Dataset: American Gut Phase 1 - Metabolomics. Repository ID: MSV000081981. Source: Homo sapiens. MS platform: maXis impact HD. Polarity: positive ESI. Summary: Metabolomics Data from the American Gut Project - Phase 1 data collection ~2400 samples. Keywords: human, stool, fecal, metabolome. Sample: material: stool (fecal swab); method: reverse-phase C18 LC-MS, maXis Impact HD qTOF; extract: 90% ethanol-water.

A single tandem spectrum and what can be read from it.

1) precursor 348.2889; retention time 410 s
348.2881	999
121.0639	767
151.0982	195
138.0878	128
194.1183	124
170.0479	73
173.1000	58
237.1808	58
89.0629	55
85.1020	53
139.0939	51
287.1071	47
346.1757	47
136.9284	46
Composition C22H38NO2+; not identified further.
Peaks:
121.0639: C8H9O+
151.0982: C9H13NO+•
348.2881: precursor
